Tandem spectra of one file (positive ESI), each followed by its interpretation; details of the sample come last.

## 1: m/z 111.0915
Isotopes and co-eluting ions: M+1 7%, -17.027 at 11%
62.999 30
70.065 186 C4H8N+ (loss of C2H3N)
82.053 61
83.060 45 C4H7N2+ (loss of C2H4)
86.948 29
111.092 999 precursor
Assignment: The ion is C6H11N2+. Observed at 276 s. Energy setting: 50.

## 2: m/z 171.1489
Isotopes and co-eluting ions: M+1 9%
40.945 215
46.065 999 C2H8N+
55.054 360 C4H7+
72.044 730 C3H6NO+ (loss of C6H13N)
89.071 638 C3H9N2O+ (loss of C6H10)
125.098 362
171.150 420 precursor
Assignment: C9H19N2O+; most likely C9H18N2O as [M+H]+. No structure assigned. Class: Organic carbonic acids and derivatives. Observed at 274 s. Energy setting: 50.
Structure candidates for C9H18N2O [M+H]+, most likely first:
  3-Cyclohexyl-1,1-dimethylurea, CN(C)C(=O)NC1CCCCC1: 34%
  something else: 66%

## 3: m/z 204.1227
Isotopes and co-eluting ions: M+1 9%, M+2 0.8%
60.081 132 C3H10N+ protonated trimethylamine
85.028 999 C4H5O2+ acylcarnitine marker
144.103 23 C7H14NO2+ (loss of C2H4O2)
145.050 52 C6H9O4+ (loss of C3H9N)
204.123 135 precursor
Assignment: Neutral formula C9H17NO4 ([M+H]+); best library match Acetylcarnitine, SMILES CC(=O)OC(CC(=O)[O-])C[N+](C)(C)C. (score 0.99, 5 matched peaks). Observed at 275 s. Energy setting: 50.

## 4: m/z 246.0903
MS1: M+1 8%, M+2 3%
60.081 999 C3H10N+
82.029 778 C4H4NO+
143.027 675 C5H7N2OS+
187.017 750 C6H7N2O3S+ (loss of C3H9N)
246.089 932 precursor
Assignment: The ion is C9H16N3O3S+. Observed at 274 s. Energy setting: 50.
Structure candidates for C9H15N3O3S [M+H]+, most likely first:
  C[N+](C)(C)C(C(=O)[O-])C(O)c1c[nH]c(=S)[nH]1: 12%
  something else: 88%

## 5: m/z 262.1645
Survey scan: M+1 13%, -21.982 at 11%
59.049 85 C3H7O+
60.081 82 C3H10N+
62.925 50
85.028 999 C4H5O2+
145.050 52 C6H9O4+
215.141 52
262.163 237 precursor
Assignment: CAR 5:0;O, C12H23NO5, [M+H]+; acylcarnitine by its class-specific fragments. The places of the oxygens and of any double bond are not determined. Observed at 276 s. Energy setting: 50.

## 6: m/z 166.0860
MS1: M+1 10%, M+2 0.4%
103.054 95 C8H7+ (loss of CH5NO2)
107.049 22 C7H7O+ (loss of C2H5NO)
120.081 999 C8H10N+ (loss of CH2O2)
131.049 23 C9H7O+ (loss of H2O + NH3)
166.086 26 precursor
Assignment: C9H11NO2, seen as [M+H]+. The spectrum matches Phenylalanine, NC(Cc1ccccc1)C(=O)O (MSI level 2). Stereochemistry is not determined. Belongs to Carboxylic acids and derivatives. Observed at 276 s. Energy setting: 50.

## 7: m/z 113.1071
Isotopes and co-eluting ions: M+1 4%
42.034 177 C2H4N+ (loss of C4H9N)
83.060 443 C4H7N2+ (loss of C2H6)
96.103 71
113.107 999 precursor
Assignment: The ion is C6H13N2+. Observed at 276 s. Energy setting: 50.

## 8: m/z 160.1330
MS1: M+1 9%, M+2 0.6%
42.034 16
43.018 31 C2H3O+
45.033 31 C2H5O+
55.054 425 C4H7+
57.033 65 C3H5O+
59.049 85 C3H7O+
60.081 480 C3H10N+
73.065 35 C4H9O+ (loss of C4H9NO)
83.049 96 C5H7O+ (loss of C3H11NO)
101.060 714 C5H9O2+ (loss of C3H9N)
160.133 999 precursor
Assignment: The ion is C8H18NO2+. Observed at 275 s. Energy setting: 50.

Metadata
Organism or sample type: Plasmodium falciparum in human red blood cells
MS platform: Thermo Orbitrap Exploris 240
Strain: PfD7-GFP
Material: red blood cells
Health: infected
Dose: 41 µM
Time: 8 h
Sample: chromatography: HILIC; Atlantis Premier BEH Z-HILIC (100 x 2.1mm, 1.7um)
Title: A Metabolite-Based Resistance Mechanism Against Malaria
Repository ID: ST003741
